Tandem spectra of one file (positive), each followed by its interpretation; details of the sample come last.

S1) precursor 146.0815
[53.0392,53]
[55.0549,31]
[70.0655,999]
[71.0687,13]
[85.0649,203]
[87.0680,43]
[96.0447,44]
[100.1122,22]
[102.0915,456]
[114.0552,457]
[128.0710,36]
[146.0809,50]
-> Composition C6H12NO3+; not identified further. (p = 1.00). Elutes at 73 s.
Assigned peaks: m/z 146.0809 precursor; m/z 114.0552 C5H8NO2+ loss of CH4O; m/z 102.0915 C5H12NO+ loss of CO2; m/z 96.0447 C5H6NO+ loss of CH6O2; m/z 85.0649 C5H9O+ loss of CH3NO2; m/z 70.0655 C4H8N+ loss of C2H4O3; m/z 53.0392 C4H5+ loss of C2H7NO3

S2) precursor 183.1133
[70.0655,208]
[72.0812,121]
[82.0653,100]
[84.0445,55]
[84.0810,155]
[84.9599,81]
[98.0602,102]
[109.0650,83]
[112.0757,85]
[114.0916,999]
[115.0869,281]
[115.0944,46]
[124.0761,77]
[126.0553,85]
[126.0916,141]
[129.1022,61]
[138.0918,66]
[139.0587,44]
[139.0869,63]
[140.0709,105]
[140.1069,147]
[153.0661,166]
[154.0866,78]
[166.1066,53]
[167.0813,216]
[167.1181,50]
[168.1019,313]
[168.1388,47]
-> Ion formula probably C9H15N2O2+. (p = 0.65). Elutes at 73 s.
Assigned peaks: m/z 167.0813 C8H11N2O2+ loss of CH4; m/z 154.0866 C8H12NO2+ loss of CH3N; m/z 153.0661 C7H9N2O2+ loss of C2H6; m/z 140.1069 C8H14NO+ loss of HNCO; m/z 140.0709 C7H10NO2+ loss of C2H5N; m/z 139.0869 C7H11N2O+ loss of C2H4O; m/z 138.0918 C8H12NO+ loss of CH3NO; m/z 129.1022 C6H13N2O+ loss of C3H2O; m/z 126.0916 C7H12NO+ loss of C2H3NO; m/z 126.0553 C6H8NO2+ loss of C3H7N; m/z 124.0761 C7H10NO+ loss of C2H5NO; m/z 115.0869 C5H11N2O+ loss of C4H4O; m/z 114.0916 C6H12NO+ loss of C3H3NO; m/z 112.0757 C6H10NO+ loss of C3H5NO; m/z 109.0650 C7H9O+ loss of C2H6N2O; m/z 98.0602 C5H8NO+ loss of C4H7NO; m/z 84.0810 C5H10N+ loss of C4H5NO2; m/z 84.0445 C4H6NO+ loss of C5H9NO; m/z 82.0653 C5H8N+; m/z 72.0812 C4H10N+; m/z 70.0655 C4H8N+

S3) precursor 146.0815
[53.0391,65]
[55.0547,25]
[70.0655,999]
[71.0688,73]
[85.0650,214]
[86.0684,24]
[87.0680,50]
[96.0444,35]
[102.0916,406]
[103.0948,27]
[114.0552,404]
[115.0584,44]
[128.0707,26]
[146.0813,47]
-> Composition C6H12NO3+; not identified further. (p = 1.00). Elutes at 73 s.
Assigned peaks: m/z 146.0813 precursor; m/z 114.0552 C5H8NO2+ loss of CH4O; m/z 102.0916 C5H12NO+ loss of CO2; m/z 85.0650 C5H9O+ loss of CH3NO2; m/z 70.0655 C4H8N+ loss of C2H4O3; m/z 53.0391 C4H5+ loss of C2H7NO3

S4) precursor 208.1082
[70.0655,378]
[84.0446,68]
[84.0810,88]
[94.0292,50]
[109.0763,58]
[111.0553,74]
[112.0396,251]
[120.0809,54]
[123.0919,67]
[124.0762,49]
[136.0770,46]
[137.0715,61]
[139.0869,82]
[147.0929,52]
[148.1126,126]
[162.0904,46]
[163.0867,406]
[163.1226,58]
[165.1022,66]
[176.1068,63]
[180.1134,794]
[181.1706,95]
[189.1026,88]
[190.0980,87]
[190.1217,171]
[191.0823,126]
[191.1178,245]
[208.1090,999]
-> Composition C10H14N3O2+; not identified further. (p = 0.99). Elutes at 74 s.
Assigned peaks: m/z 208.1090 precursor; m/z 191.0823 C10H11N2O2+ loss of NH3; m/z 190.0980 C10H12N3O+ loss of H2O; m/z 180.1134 C9H14N3O+ loss of CO; m/z 165.1022 C9H13N2O+ loss of HNCO; m/z 163.0867 C9H11N2O+ loss of CH3NO; m/z 147.0929 C9H11N2+ loss of CH3NO2; m/z 139.0869 C7H11N2O+ loss of C3H3NO; m/z 137.0715 C7H9N2O+ loss of C3H5NO; m/z 136.0770 C8H10NO+ loss of C2H4N2O; m/z 124.0762 C7H10NO+ loss of C3H4N2O; m/z 123.0919 C7H11N2+ loss of C3H3NO2; m/z 120.0809 C8H10N+ loss of C2H4N2O2; m/z 112.0396 C5H6NO2+ loss of C5H8N2; m/z 111.0553 C5H7N2O+ loss of C5H7NO; m/z 109.0763 C6H9N2+ loss of C4H5NO2; m/z 94.0292 C5H4NO+; m/z 84.0810 C5H10N+; m/z 84.0446 C4H6NO+; m/z 70.0655 C4H8N+

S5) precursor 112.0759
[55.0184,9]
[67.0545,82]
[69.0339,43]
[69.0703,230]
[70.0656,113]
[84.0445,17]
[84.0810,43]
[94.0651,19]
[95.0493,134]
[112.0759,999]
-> Composition C6H10NO+; not identified further. (p = 1.00). Elutes at 74 s.
Assigned peaks: m/z 112.0759 precursor; m/z 95.0493 C6H7O+ loss of NH3; m/z 94.0651 C6H8N+ loss of H2O; m/z 84.0810 C5H10N+ loss of CO; m/z 84.0445 C4H6NO+ loss of C2H4; m/z 70.0656 C4H8N+ loss of C2H2O; m/z 69.0703 C5H9+ loss of HNCO; m/z 69.0339 C4H5O+ loss of C2H5N; m/z 67.0545 C5H7+ loss of CH3NO

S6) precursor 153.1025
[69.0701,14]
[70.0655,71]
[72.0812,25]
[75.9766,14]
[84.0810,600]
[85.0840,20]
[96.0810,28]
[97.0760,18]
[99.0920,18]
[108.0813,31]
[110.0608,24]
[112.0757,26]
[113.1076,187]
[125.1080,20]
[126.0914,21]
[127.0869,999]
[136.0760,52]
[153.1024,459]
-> Ion formula probably C8H13N2O+. (p = 0.81). Elutes at 75 s.
Assigned peaks: m/z 153.1024 precursor; m/z 136.0760 C8H10NO+ loss of NH3; m/z 127.0869 C6H11N2O+ loss of C2H2; m/z 84.0810 C5H10N+ loss of C3H3NO; m/z 70.0655 C4H8N+ loss of C4H5NO

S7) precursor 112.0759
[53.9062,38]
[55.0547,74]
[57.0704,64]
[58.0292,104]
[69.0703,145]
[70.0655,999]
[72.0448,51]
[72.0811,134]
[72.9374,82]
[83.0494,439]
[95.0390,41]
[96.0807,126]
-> Composition C6H10NO+; not identified further. (p = 1.00). Elutes at 75 s.
Possible structures (probability): 3-methyl-N-methylidenebut-2-enamide, C=NC(=O)C=C(C)C as [M+H]+ 6%; N-(hydroxymethyl)-3-methylbut-2-enamide, CC(C)=CC(=O)NCO as [M+H-H2O]+ 4%; none of these 90%
Assigned peaks: m/z 83.0494 C5H7O+ loss of CH3N; m/z 72.0448 C3H6NO+ loss of C3H4; m/z 70.0655 C4H8N+ loss of C2H2O; m/z 69.0703 C5H9+ loss of HNCO; m/z 58.0292 C2H4NO+ loss of C4H6; m/z 57.0704 C4H9+ loss of C2HNO; m/z 55.0547 C4H7+ loss of C2H3NO

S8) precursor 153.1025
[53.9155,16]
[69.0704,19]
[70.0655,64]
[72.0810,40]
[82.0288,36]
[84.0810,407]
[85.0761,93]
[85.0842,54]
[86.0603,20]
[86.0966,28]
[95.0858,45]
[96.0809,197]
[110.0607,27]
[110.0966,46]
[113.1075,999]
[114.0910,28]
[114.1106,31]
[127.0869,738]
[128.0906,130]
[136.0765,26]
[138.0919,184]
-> Ion formula probably C8H13N2O+. (p = 0.71). Elutes at 75 s.
Assigned peaks: m/z 127.0869 C6H11N2O+ loss of C2H2; m/z 110.0966 C7H12N+ loss of HNCO; m/z 96.0809 C6H10N+ loss of C2H3NO; m/z 95.0858 C7H11+ loss of CH2N2O; m/z 85.0761 C4H9N2+ loss of C4H4O; m/z 84.0810 C5H10N+ loss of C3H3NO; m/z 72.0810 C4H10N+ loss of C4H3NO; m/z 70.0655 C4H8N+ loss of C4H5NO

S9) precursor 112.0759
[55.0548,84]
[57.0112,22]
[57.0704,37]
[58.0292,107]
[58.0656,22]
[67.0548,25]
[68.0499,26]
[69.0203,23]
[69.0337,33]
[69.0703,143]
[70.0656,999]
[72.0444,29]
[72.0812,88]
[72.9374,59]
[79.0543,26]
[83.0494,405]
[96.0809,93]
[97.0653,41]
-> Composition C6H10NO+; not identified further. (p = 1.00). Elutes at 75 s.
Assigned peaks: m/z 83.0494 C5H7O+ loss of CH3N; m/z 70.0656 C4H8N+ loss of C2H2O; m/z 69.0703 C5H9+ loss of HNCO; m/z 58.0292 C2H4NO+ loss of C4H6; m/z 55.0548 C4H7+ loss of C2H3NO

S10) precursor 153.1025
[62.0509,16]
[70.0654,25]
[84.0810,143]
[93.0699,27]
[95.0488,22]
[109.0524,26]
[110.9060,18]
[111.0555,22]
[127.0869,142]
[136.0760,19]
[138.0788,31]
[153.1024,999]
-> Composition C8H13N2O+; not identified further. (p = 1.00). Elutes at 76 s.
Assigned peaks: m/z 153.1024 precursor; m/z 138.0788 C7H10N2O+•; m/z 136.0760 C8H10NO+ loss of NH3; m/z 127.0869 C6H11N2O+ loss of C2H2; m/z 111.0555 C5H7N2O+ loss of C3H6; m/z 109.0524 C6H7NO+•; m/z 95.0488 C6H7O+ loss of C2H6N2; m/z 93.0699 C7H9+ loss of CH4N2O; m/z 84.0810 C5H10N+ loss of C3H3NO; m/z 70.0654 C4H8N+ loss of C4H5NO

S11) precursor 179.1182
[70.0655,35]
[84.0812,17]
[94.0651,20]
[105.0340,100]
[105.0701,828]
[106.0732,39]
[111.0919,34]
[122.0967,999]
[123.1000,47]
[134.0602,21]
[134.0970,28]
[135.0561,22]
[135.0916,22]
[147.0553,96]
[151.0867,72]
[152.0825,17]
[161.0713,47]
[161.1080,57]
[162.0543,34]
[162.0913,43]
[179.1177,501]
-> Composition C10H15N2O+; not identified further. Class: Carboxylic acids and derivatives. (p = 1.00). Elutes at 77 s.
Assigned peaks: m/z 179.1177 precursor; m/z 162.0913 C10H12NO+ loss of NH3; m/z 161.1080 C10H13N2+ loss of H2O; m/z 151.0867 C8H11N2O+ loss of C2H4; m/z 122.0967 C8H12N+ loss of C2H3NO; m/z 105.0701 C8H9+ loss of C2H6N2O; m/z 105.0340 C7H5O+ loss of C3H10N2

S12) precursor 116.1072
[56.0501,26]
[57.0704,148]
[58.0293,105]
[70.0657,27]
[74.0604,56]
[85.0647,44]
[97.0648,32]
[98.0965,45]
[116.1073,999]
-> Composition C6H14NO+; not identified further. (p = 1.00). Elutes at 77 s.
Assigned peaks: m/z 116.1073 precursor; m/z 98.0965 C6H12N+ loss of H2O; m/z 85.0647 C5H9O+ loss of CH5N; m/z 74.0604 C3H8NO+ loss of C3H6; m/z 70.0657 C4H8N+ loss of C2H6O; m/z 58.0293 C2H4NO+ loss of C4H10; m/z 57.0704 C4H9+ loss of C2H5NO; m/z 56.0501 C3H6N+ loss of C3H8O

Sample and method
Organism: Homo sapiens
Instrument: Q Exactive
Preparation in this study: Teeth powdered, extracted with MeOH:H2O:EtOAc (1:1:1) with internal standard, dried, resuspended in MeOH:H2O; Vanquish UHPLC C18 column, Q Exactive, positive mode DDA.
Treatment: hydrogen peroxide bleaching
Material: tooth crown (enamel and dentin)
Method: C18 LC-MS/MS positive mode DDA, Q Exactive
Study: phase 3 300 human teeth samples
MassIVE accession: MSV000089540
